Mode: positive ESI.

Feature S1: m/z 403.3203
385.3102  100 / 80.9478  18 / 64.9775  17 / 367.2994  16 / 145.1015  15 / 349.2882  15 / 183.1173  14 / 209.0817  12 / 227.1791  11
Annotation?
Composition C26H43O3+; not identified further. Class: Steroids and steroid derivatives.
Annotated peaks: 145.1015 = C11H13+ | 183.1173 = C14H15+ | 227.1791 = C17H23+ loss of C9H20O3 | 349.2882 = C26H37+ loss of 3 H2O | 367.2994 = C26H39O+ loss of 2 H2O | 385.3102 = C26H41O2+ loss of H2O

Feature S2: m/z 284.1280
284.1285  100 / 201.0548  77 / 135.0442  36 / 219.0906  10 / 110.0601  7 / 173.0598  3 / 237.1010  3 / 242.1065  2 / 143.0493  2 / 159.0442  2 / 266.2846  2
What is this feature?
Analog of Piperine (O=C(C=CC=Cc1ccc2c(c1)OCO2)N1CCCCC1); mass difference -2.0157, -H2. So [M+H]+ of C17H17NO3. The formula is firmer than the structure.
Annotated peaks: 110.0601 = C6H8NO+ loss of C11H10O2 | 135.0442 = C8H7O2+ loss of C9H11NO | 143.0493 = C10H7O+ loss of C7H11NO2 | 159.0442 = C10H7O2+ loss of C7H11NO | 173.0598 = C11H9O2+ loss of C6H9NO | 201.0548 = C12H9O3+ loss of C5H9N | 284.1285 = C17H18NO3+ (precursor)

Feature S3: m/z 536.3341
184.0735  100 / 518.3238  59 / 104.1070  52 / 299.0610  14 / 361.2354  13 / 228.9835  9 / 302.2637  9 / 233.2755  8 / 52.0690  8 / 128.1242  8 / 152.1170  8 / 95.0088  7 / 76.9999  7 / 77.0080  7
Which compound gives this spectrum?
[M+H]+ of PC 18:1, C26H50NO8P. This ion alone may not settle the call.
Annotated peaks: 104.1070 = C5H14NO+ | 184.0735 = C5H15NO4P+ | 518.3238 = C26H49NO7P+ loss of H2O

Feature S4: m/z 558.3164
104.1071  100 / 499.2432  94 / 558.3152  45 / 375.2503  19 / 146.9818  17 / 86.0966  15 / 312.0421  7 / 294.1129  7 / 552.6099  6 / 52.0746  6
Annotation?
C26H50NNaO8P+; most likely C26H50NO8P as [M+Na]+. No structure assigned.
Annotated peaks: 86.0966 = C5H12N+ | 104.1071 = C5H14NO+ | 146.9818 = C2H5NaO4P+ | 375.2503 = C21H36NaO4+ loss of C5H14NO4P | 499.2432 = C23H41NaO8P+ loss of C3H9N | 558.3152 = C26H50NNaO8P+ (precursor)

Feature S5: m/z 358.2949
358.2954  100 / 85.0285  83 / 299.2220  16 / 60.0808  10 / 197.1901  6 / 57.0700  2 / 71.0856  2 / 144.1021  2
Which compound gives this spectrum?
acylcarnitine; CAR 13:0; C20H39NO4; [M+H]+.
Annotated peaks: 60.0808 = C3H10N+ | 85.0285 = C4H5O2+ | 197.1901 = C13H25O+ loss of C7H15NO3 | 299.2220 = C17H31O4+ loss of C3H9N | 358.2954 = C20H40NO4+ (precursor)

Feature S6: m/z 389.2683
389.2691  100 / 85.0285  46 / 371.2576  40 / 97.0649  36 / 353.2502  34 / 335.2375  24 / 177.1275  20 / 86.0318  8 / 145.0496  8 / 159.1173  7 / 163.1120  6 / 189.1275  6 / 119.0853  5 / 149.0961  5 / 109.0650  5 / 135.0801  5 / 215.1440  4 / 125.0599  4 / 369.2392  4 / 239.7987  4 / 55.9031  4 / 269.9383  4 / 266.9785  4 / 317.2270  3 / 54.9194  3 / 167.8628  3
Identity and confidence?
Composition C24H37O4+; not identified further. Class: Steroids and steroid derivatives.
Annotated peaks: 85.0285 = C4H5O2+ | 97.0649 = C6H9O+ | 109.0650 = C7H9O+ | 119.0853 = C9H11+ | 125.0599 = C7H9O2+ | 135.0801 = C9H11O+ | 145.0496 = C6H9O4+ | 149.0961 = C10H13O+ | 159.1173 = C12H15+ | 163.1120 = C11H15O+ | 177.1275 = C12H17O+ | 189.1275 = C13H17O+ | 215.1440 = C15H19O+ loss of C9H18O3 | 317.2270 = C24H29+ loss of H8O4 | 335.2375 = C24H31O+ loss of 3 H2O | 371.2576 = C24H35O3+ loss of H2O | 389.2691 = C24H37O4+ (precursor)

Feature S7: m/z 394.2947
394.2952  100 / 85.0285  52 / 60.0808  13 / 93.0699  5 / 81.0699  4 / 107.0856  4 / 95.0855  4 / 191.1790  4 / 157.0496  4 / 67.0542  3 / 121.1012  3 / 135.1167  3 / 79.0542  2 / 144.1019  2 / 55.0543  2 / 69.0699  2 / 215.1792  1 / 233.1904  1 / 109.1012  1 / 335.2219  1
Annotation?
Fragments are those of a acylcarnitine. Mass fits CAR 16:3, C23H39NO4, as [M+H]+. Double-bond position and branching are not determined.
Annotated peaks: 60.0808 = C3H10N+ | 67.0542 = C5H7+ | 79.0542 = C6H7+ | 81.0699 = C6H9+ | 85.0285 = C4H5O2+ | 93.0699 = C7H9+ | 95.0855 = C7H11+ | 107.0856 = C8H11+ | 121.1012 = C9H13+ | 135.1167 = C10H15+ | 144.1019 = C7H14NO2+ | 157.0496 = C7H9O4+ | 191.1790 = C14H23+ | 394.2952 = C23H40NO4+ (precursor)

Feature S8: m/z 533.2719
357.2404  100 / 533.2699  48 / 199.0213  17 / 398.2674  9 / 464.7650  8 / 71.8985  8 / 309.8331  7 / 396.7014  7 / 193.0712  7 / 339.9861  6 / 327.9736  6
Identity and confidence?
Composition C27H42NaO9+; not identified further.
Possible structures for C27H42O9 [M+Na]+ (probability): CC12CCC(O)CC1CCC1C2CCC2(C)C(C(=O)COC3OC(C(=O)O)C(O)C(O)C3O)CCC12: 0.11 | something else: 0.89
Annotated peaks: 193.0712 = C7H13O6+ | 199.0213 = C6H8NaO6+ | 357.2404 = C21H34NaO3+ loss of C6H8O6 | 533.2699 = C27H42NaO9+ (precursor)
